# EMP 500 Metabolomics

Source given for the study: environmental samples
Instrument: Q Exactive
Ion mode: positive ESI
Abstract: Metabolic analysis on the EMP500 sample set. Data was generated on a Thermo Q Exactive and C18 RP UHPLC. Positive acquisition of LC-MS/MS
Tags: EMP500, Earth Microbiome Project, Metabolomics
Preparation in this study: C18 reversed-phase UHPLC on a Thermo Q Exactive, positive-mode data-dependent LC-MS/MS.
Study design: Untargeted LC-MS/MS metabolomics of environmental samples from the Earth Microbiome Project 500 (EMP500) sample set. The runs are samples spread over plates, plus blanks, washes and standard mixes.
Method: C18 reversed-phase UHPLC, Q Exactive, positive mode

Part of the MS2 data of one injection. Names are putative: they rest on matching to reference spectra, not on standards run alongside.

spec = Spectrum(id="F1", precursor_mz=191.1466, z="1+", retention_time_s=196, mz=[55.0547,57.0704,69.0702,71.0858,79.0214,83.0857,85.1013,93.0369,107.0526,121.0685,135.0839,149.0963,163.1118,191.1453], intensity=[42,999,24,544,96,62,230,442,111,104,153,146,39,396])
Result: C10H23OS+; most likely C10H22OS as [M+H]+. No structure assigned.
Peaks: 191.1453 precursor; 135.0839 C6H15OS+ (loss of C4H8); 121.0685 C5H13OS+ (loss of C5H10); 107.0526 C4H11OS+ (loss of C6H12); 93.0369 C3H9OS+ (loss of C7H14); 85.1013 C6H13+; 83.0857 C6H11+; 79.0214 C2H7OS+; 71.0858 C5H11+; 57.0704 C4H9+; 55.0547 C4H7+

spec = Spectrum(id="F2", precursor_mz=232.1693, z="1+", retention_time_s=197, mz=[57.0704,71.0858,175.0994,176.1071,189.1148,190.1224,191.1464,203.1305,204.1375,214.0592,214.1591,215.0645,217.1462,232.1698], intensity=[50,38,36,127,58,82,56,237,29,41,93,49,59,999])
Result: Ion formula C15H22NO+; adduct and structure open.
Peaks: 232.1698 precursor; 217.1462 C14H19NO+•; 214.1591 C15H20N+ (loss of H2O); 204.1375 C13H18NO+ (loss of C2H4); 203.1305 C13H17NO+•; 190.1224 C12H16NO+ (loss of C3H6); 189.1148 C12H15NO+•; 176.1071 C11H14NO+ (loss of C4H8); 175.0994 C11H13NO+•; 71.0858 C5H11+; 57.0704 C4H9+

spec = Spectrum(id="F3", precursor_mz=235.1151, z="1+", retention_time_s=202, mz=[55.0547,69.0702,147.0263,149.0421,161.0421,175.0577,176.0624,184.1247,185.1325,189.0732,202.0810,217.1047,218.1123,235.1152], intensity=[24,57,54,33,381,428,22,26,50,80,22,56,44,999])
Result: Ion formula C14H19OS+; adduct and structure open.
Peaks: 235.1152 precursor; 218.1123 C14H18S+•; 217.1047 C14H17S+ (loss of H2O); 189.0732 C12H13S+ (loss of C2H6O); 185.1325 C14H17+ (loss of H2OS); 175.0577 C11H11S+ (loss of C3H8O); 161.0421 C10H9S+ (loss of C4H10O); 149.0421 C9H9S+ (loss of C5H10O); 147.0263 C9H7S+ (loss of C5H12O); 69.0702 C5H9+; 55.0547 C4H7+

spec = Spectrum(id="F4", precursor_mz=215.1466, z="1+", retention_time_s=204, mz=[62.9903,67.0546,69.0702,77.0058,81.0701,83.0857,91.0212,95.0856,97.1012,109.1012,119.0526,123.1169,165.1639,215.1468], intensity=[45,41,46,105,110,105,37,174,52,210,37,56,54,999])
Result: C12H23OS+; most likely C12H22OS as [M+H]+. No structure assigned.
Peaks: 215.1468 precursor; 165.1639 C12H21+ (loss of H2OS); 123.1169 C9H15+ (loss of C3H8OS); 119.0526 C5H11OS+ (loss of C7H12); 109.1012 C8H13+; 97.1012 C7H13+; 95.0856 C7H11+; 91.0212 C3H7OS+; 83.0857 C6H11+; 81.0701 C6H9+; 77.0058 C2H5OS+; 69.0702 C5H9+; 67.0546 C5H7+; 62.9903 CH3OS+

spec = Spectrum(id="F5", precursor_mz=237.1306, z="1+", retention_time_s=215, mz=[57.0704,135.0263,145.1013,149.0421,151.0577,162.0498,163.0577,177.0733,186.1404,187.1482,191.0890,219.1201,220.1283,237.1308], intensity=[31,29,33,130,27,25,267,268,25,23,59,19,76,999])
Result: Ion formula C14H21OS+; adduct and structure open.
Peaks: 237.1308 precursor; 220.1283 C14H20S+•; 219.1201 C14H19S+ (loss of H2O); 191.0890 C12H15S+ (loss of C2H6O); 187.1482 C14H19+ (loss of H2OS); 177.0733 C11H13S+ (loss of C3H8O); 163.0577 C10H11S+ (loss of C4H10O); 151.0577 C9H11S+ (loss of C5H10O); 149.0421 C9H9S+ (loss of C5H12O); 145.1013 C11H13+ (loss of C3H8OS); 135.0263 C8H7S+; 57.0704 C4H9+

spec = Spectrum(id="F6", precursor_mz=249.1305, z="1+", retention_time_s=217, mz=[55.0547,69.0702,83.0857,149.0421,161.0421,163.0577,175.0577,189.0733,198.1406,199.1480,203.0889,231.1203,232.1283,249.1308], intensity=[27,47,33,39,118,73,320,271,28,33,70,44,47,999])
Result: Ion formula C15H21OS+; adduct and structure open.
Peaks: 249.1308 precursor; 232.1283 C15H20S+•; 231.1203 C15H19S+ (loss of H2O); 203.0889 C13H15S+ (loss of C2H6O); 199.1480 C15H19+ (loss of H2OS); 189.0733 C12H13S+ (loss of C3H8O); 175.0577 C11H11S+ (loss of C4H10O); 163.0577 C10H11S+ (loss of C5H10O); 161.0421 C10H9S+ (loss of C5H12O); 149.0421 C9H9S+; 83.0857 C6H11+; 69.0702 C5H9+; 55.0547 C4H7+

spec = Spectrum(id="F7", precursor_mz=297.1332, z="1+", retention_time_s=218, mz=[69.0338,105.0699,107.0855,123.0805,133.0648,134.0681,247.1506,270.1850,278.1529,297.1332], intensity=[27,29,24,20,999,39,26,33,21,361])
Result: C15H21O6+; most likely C15H20O6 as [M+H]+. No structure assigned.
Peaks: 297.1332 precursor; 133.0648 C9H9O+

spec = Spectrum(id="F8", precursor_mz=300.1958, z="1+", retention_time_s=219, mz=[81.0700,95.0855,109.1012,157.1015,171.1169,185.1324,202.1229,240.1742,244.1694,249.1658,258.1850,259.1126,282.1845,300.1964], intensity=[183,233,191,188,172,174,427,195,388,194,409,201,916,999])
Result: Ion formula C19H26NO2+; adduct and structure open.
Peaks: 300.1964 precursor; 282.1845 C19H24NO+ (loss of H2O); 258.1850 C17H24NO+ (loss of C2H2O); 244.1694 C16H22NO+ (loss of C3H4O); 240.1742 C17H22N+ (loss of C2H4O2); 202.1229 C13H16NO+ (loss of C6H10O); 185.1324 C14H17+; 171.1169 C13H15+; 157.1015 C12H13+; 109.1012 C8H13+; 95.0855 C7H11+; 81.0700 C6H9+

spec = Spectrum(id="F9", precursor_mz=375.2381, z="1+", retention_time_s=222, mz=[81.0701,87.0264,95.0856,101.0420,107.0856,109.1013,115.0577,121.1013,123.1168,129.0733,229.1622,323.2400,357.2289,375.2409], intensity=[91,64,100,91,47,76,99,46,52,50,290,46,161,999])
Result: Formula only (level 4): C20H38O2S2, [M+H]+.
Peaks: 375.2409 precursor; 357.2289 C20H37OS2+ (loss of H2O); 323.2400 C20H35OS+ (loss of H4OS); 229.1622 C13H25OS+; 129.0733 C7H13S+; 123.1168 C9H15+; 121.1013 C9H13+; 115.0577 C6H11S+; 109.1013 C8H13+; 107.0856 C8H11+; 101.0420 C5H9S+; 95.0856 C7H11+; 87.0264 C4H7S+; 81.0701 C6H9+

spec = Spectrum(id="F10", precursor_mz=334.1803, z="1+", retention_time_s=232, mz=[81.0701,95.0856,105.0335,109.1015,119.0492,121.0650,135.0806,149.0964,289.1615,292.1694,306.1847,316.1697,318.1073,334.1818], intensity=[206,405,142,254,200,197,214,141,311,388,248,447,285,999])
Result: Tentative composition C22H24NO2+.
Peaks: 334.1818 precursor; 316.1697 C22H22NO+ (loss of H2O); 306.1847 C21H24NO+ (loss of CO); 292.1694 C20H22NO+ (loss of C2H2O); 149.0964 C10H13O+; 135.0806 C9H11O+; 121.0650 C8H9O+; 119.0492 C8H7O+; 109.1015 C8H13+; 105.0335 C7H5O+; 95.0856 C7H11+; 81.0701 C6H9+

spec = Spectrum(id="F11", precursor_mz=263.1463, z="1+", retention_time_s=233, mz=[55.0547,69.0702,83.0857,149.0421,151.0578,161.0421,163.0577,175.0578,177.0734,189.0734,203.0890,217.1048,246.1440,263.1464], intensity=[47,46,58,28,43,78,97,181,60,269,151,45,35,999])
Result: Ion formula C16H23OS+; adduct and structure open.
Peaks: 263.1464 precursor; 246.1440 C16H22S+•; 217.1048 C14H17S+ (loss of C2H6O); 203.0890 C13H15S+ (loss of C3H8O); 189.0734 C12H13S+ (loss of C4H10O); 177.0734 C11H13S+ (loss of C5H10O); 175.0578 C11H11S+ (loss of C5H12O); 163.0577 C10H11S+; 161.0421 C10H9S+; 151.0578 C9H11S+; 149.0421 C9H9S+; 83.0857 C6H11+; 69.0702 C5H9+; 55.0547 C4H7+

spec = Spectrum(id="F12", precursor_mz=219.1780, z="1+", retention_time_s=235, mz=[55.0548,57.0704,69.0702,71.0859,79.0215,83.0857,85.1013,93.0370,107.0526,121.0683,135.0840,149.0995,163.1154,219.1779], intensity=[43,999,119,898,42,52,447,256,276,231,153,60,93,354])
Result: C12H27OS+; most likely C12H26OS as [M+H]+. No structure assigned.
Peaks: 219.1779 precursor; 163.1154 C8H19OS+ (loss of C4H8); 149.0995 C7H17OS+ (loss of C5H10); 135.0840 C6H15OS+ (loss of C6H12); 121.0683 C5H13OS+ (loss of C7H14); 107.0526 C4H11OS+; 93.0370 C3H9OS+; 85.1013 C6H13+; 83.0857 C6H11+; 79.0215 C2H7OS+; 71.0859 C5H11+; 69.0702 C5H9+; 57.0704 C4H9+; 55.0548 C4H7+

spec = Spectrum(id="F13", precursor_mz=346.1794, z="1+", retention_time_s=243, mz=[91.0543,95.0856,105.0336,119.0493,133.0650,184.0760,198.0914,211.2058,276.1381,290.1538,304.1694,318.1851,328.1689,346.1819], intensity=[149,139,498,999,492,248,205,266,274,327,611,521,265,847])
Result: Ion formula C23H24NO2+; adduct and structure open.
Peaks: 346.1819 precursor; 328.1689 C23H22NO+ (loss of H2O); 318.1851 C22H24NO+ (loss of CO); 304.1694 C21H22NO+ (loss of C2H2O); 290.1538 C20H20NO+ (loss of C3H4O); 276.1381 C19H18NO+ (loss of C4H6O); 198.0914 C13H12NO+; 184.0760 C12H10NO+; 133.0650 C9H9O+; 119.0493 C8H7O+; 105.0336 C7H5O+; 95.0856 C7H11+; 91.0543 C7H7+

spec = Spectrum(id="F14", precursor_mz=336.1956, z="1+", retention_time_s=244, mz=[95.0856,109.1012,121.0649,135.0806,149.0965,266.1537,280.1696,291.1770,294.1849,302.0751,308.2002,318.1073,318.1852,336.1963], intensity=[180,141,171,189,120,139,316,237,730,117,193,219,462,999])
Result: Tentative composition C22H26NO2+.
Peaks: 336.1963 precursor; 318.1852 C22H24NO+ (loss of H2O); 308.2002 C21H26NO+ (loss of CO); 294.1849 C20H24NO+ (loss of C2H2O); 280.1696 C19H22NO+ (loss of C3H4O); 266.1537 C18H20NO+ (loss of C4H6O); 149.0965 C10H13O+; 135.0806 C9H11O+; 121.0649 C8H9O+; 109.1012 C8H13+; 95.0856 C7H11+

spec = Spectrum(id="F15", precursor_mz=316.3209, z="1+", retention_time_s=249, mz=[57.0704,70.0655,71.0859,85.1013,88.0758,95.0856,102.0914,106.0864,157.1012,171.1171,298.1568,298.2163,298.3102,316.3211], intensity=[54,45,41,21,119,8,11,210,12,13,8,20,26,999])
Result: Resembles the [M+H]+ spectrum of 2,2'-(Tetradecylimino)diethanol (CCCCCCCCCCCCCCN(CCO)CCO, m/z 302.3054); the precursor differs by +CH2. Ion C19H42NO2+, neutral C19H41NO2. Treat the relationship as a lead only.
Peaks: 316.3211 precursor; 298.3102 C19H40NO+ (loss of H2O); 106.0864 C4H12NO2+; 102.0914 C5H12NO+; 88.0758 C4H10NO+; 85.1013 C6H13+; 71.0859 C5H11+; 70.0655 C4H8N+; 57.0704 C4H9+

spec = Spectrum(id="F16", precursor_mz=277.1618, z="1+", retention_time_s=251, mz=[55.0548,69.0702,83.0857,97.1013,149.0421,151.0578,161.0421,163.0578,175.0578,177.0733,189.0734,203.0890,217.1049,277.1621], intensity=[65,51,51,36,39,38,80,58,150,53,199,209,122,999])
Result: Ion formula C17H25OS+; adduct and structure open.
Peaks: 277.1621 precursor; 217.1049 C14H17S+ (loss of C3H8O); 203.0890 C13H15S+ (loss of C4H10O); 189.0734 C12H13S+ (loss of C5H12O); 177.0733 C11H13S+; 175.0578 C11H11S+; 163.0578 C10H11S+; 161.0421 C10H9S+; 151.0578 C9H11S+; 149.0421 C9H9S+; 97.1013 C7H13+; 83.0857 C6H11+; 69.0702 C5H9+; 55.0548 C4H7+

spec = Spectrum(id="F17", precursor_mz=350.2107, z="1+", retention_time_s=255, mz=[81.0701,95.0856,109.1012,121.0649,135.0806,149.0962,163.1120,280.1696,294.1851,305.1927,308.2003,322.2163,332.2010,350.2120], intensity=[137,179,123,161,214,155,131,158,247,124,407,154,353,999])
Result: Tentative composition C23H28NO2+.
Peaks: 350.2120 precursor; 332.2010 C23H26NO+ (loss of H2O); 322.2163 C22H28NO+ (loss of CO); 308.2003 C21H26NO+ (loss of C2H2O); 294.1851 C20H24NO+ (loss of C3H4O); 280.1696 C19H22NO+ (loss of C4H6O); 163.1120 C11H15O+; 149.0962 C10H13O+; 135.0806 C9H11O+; 121.0649 C8H9O+; 109.1012 C8H13+; 95.0856 C7H11+; 81.0701 C6H9+

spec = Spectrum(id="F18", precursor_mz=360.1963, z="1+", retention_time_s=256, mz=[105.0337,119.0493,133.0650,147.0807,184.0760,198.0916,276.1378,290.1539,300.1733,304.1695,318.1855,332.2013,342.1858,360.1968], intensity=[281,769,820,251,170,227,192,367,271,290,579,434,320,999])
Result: Ion formula C24H26NO2+; adduct and structure open.
Peaks: 360.1968 precursor; 342.1858 C24H24NO+ (loss of H2O); 332.2013 C23H26NO+ (loss of CO); 318.1855 C22H24NO+ (loss of C2H2O); 304.1695 C21H22NO+ (loss of C3H4O); 300.1733 C22H22N+ (loss of C2H4O2); 290.1539 C20H20NO+ (loss of C4H6O); 276.1378 C19H18NO+ (loss of C5H8O); 198.0916 C13H12NO+; 184.0760 C12H10NO+; 147.0807 C10H11O+; 133.0650 C9H9O+; 119.0493 C8H7O+; 105.0337 C7H5O+

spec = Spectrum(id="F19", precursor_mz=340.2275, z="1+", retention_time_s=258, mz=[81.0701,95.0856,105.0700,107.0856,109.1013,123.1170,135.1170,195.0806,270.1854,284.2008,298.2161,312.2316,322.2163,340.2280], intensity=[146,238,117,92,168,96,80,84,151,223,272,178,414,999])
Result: Ion formula C22H30NO2+; adduct and structure open.
Peaks: 340.2280 precursor; 322.2163 C22H28NO+ (loss of H2O); 312.2316 C21H30NO+ (loss of CO); 298.2161 C20H28NO+ (loss of C2H2O); 284.2008 C19H26NO+ (loss of C3H4O); 270.1854 C18H24NO+ (loss of C4H6O); 195.0806 C14H11O+; 135.1170 C10H15+; 123.1170 C9H15+; 109.1013 C8H13+; 107.0856 C8H11+; 105.0700 C8H9+; 95.0856 C7H11+; 81.0701 C6H9+

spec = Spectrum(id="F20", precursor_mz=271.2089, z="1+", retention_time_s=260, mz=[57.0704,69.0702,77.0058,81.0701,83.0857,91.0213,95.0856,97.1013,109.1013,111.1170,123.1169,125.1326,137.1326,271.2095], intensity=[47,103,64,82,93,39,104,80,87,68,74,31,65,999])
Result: Ion formula C16H31OS+; adduct and structure open.
Peaks: 271.2095 precursor; 137.1326 C10H17+; 125.1326 C9H17+; 123.1169 C9H15+; 111.1170 C8H15+; 109.1013 C8H13+; 97.1013 C7H13+; 95.0856 C7H11+; 91.0213 C3H7OS+; 83.0857 C6H11+; 81.0701 C6H9+; 77.0058 C2H5OS+; 69.0702 C5H9+; 57.0704 C4H9+

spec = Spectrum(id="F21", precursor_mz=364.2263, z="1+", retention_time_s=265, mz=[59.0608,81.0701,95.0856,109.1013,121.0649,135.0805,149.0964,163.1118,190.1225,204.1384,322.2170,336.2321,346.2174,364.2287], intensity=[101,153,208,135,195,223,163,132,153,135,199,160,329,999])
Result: Tentative composition C24H30NO2+.
Peaks: 364.2287 precursor; 346.2174 C24H28NO+ (loss of H2O); 336.2321 C23H30NO+ (loss of CO); 322.2170 C22H28NO+ (loss of C2H2O); 204.1384 C13H18NO+; 190.1225 C12H16NO+; 163.1118 C11H15O+; 149.0964 C10H13O+; 135.0805 C9H11O+; 121.0649 C8H9O+; 109.1013 C8H13+; 95.0856 C7H11+; 81.0701 C6H9+

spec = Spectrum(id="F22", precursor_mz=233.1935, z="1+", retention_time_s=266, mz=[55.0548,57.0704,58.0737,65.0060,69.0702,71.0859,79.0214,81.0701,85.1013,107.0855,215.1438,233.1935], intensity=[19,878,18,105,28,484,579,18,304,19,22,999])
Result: C13H29OS+; most likely C13H28OS as [M+H]+. No structure assigned.
Peaks: 233.1935 precursor; 85.1013 C6H13+; 79.0214 C2H7OS+; 71.0859 C5H11+; 65.0060 CH5OS+; 57.0704 C4H9+
Candidates for C13H28OS [M+H]+, with the chance of each: 1-methylsulfinyldodecane, CCCCCCCCCCCCS(C)=O (47%); not listed (53%)

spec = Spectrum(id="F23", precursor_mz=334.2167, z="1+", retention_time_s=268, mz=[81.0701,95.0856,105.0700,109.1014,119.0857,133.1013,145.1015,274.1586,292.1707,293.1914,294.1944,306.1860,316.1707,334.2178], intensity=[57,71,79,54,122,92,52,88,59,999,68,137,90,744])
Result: Formula only (level 4): ion C23H28NO+; adduct uncertain.
Peaks: 334.2178 precursor; 306.1860 C21H24NO+ (loss of C2H4); 293.1914 C21H25O+ (loss of C2H3N); 292.1707 C20H22NO+ (loss of C3H6); 274.1586 C20H20N+ (loss of C3H8O); 145.1015 C11H13+; 133.1013 C10H13+; 119.0857 C9H11+; 109.1014 C8H13+; 105.0700 C8H9+; 95.0856 C7H11+; 81.0701 C6H9+

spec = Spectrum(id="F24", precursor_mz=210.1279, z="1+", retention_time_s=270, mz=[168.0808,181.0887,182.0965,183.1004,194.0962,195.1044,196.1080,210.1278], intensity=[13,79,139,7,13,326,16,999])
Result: C15H16N+; most likely C15H15N as [M+H]+. No structure assigned. Class: Indoles and derivatives.
Peaks: 210.1278 precursor; 195.1044 C14H13N+•; 194.0962 C14H12N+ (loss of CH4); 182.0965 C13H12N+ (loss of C2H4); 181.0887 C13H11N+•

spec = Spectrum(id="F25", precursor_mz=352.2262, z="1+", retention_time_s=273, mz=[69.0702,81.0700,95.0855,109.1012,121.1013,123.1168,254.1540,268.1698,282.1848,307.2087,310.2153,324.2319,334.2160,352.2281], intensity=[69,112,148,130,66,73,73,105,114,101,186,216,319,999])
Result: Tentative composition C23H30NO2+.
Peaks: 352.2281 precursor; 334.2160 C23H28NO+ (loss of H2O); 324.2319 C22H30NO+ (loss of CO); 310.2153 C21H28NO+ (loss of C2H2O); 282.1848 C19H24NO+ (loss of C4H6O); 268.1698 C18H22NO+ (loss of C5H8O); 254.1540 C17H20NO+ (loss of C6H10O); 123.1168 C9H15+; 121.1013 C9H13+; 109.1012 C8H13+; 95.0855 C7H11+; 81.0700 C6H9+; 69.0702 C5H9+

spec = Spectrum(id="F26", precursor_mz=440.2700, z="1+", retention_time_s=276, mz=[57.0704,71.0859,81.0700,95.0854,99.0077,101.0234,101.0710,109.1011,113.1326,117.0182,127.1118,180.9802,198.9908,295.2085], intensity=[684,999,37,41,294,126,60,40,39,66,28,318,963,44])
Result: [M+NH4]+ of Docusate (C20H38O7S); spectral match. CCCCC(CC)COC(=O)CC(C(=O)OCC(CC)CCCC)S(=O)(=O)O. Class: Fatty Acyls.
Peaks: 198.9908 C4H7O7S+; 180.9802 C4H5O6S+; 117.0182 C4H5O4+; 101.0234 C4H5O3+; 99.0077 C4H3O3+; 71.0859 C5H11+; 57.0704 C4H9+

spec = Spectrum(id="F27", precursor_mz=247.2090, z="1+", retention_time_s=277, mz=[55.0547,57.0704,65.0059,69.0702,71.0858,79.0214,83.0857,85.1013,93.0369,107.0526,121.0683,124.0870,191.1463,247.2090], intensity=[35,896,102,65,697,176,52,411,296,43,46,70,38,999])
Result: C14H31OS+; most likely C14H30OS as [M+H]+. No structure assigned.
Peaks: 247.2090 precursor; 191.1463 C10H23OS+ (loss of C4H8); 121.0683 C5H13OS+; 107.0526 C4H11OS+; 93.0369 C3H9OS+; 85.1013 C6H13+; 83.0857 C6H11+; 79.0214 C2H7OS+; 71.0858 C5H11+; 69.0702 C5H9+; 65.0059 CH5OS+; 57.0704 C4H9+
Candidates for C14H30OS [M+H]+, with the chance of each: 1-ethylsulfinyldodecane, CCCCCCCCCCCCS(=O)CC (47%); not listed (53%)

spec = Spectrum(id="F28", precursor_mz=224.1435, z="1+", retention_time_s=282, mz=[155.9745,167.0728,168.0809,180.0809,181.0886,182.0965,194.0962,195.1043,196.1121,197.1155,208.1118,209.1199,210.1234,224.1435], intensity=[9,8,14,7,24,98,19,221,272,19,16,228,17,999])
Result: Ion formula C16H18N+; adduct and structure open.
Peaks: 224.1435 precursor; 209.1199 C15H15N+•; 208.1118 C15H14N+ (loss of CH4); 196.1121 C14H14N+ (loss of C2H4); 195.1043 C14H13N+•; 194.0962 C14H12N+ (loss of C2H6); 182.0965 C13H12N+ (loss of C3H6); 168.0809 C12H10N+ (loss of C4H8)

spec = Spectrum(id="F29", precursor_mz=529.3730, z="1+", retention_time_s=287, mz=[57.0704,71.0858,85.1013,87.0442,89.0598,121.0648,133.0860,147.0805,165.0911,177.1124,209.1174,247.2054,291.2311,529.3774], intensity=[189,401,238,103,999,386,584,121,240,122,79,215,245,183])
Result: C29H53O8+; most likely C29H52O8 as [M+H]+. No structure assigned. Class: Phenol ethers.
Peaks: 529.3774 precursor; 291.2311 C19H31O2+; 247.2054 C17H27O+; 209.1174 C12H17O3+; 165.0911 C10H13O2+; 147.0805 C10H11O+; 121.0648 C8H9O+; 87.0442 C4H7O2+; 85.1013 C6H13+; 71.0858 C5H11+; 57.0704 C4H9+
Candidates for C29H52O8 [M+H]+, with the chance of each: CCCCCCCCCc1ccc(OCCOCCOCCOCCOCCOCCOCCO)cc1 (43%); CCCCCCC(C)(C)c1ccc(OCCOCCOCCOCCOCCOCCOCCO)cc1 (5%); CCCCCCCCCc1ccccc1OCCOCCOCCOCCOCCOCCOCCO (3%); not listed (49%)

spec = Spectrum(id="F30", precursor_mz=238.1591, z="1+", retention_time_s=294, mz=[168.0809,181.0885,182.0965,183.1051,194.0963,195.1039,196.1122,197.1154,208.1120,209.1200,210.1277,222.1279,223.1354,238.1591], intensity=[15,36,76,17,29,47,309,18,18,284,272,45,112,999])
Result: Ion formula C17H20N+; adduct and structure open. Class: Indoles and derivatives.
Peaks: 238.1591 precursor; 223.1354 C16H17N+•; 222.1279 C16H16N+ (loss of CH4); 210.1277 C15H16N+ (loss of C2H4); 209.1200 C15H15N+•; 208.1120 C15H14N+ (loss of C2H6); 196.1122 C14H14N+ (loss of C3H6); 195.1039 C14H13N+•; 194.0963 C14H12N+ (loss of C3H8); 182.0965 C13H12N+ (loss of C4H8); 181.0885 C13H11N+•; 168.0809 C12H10N+ (loss of C5H10)
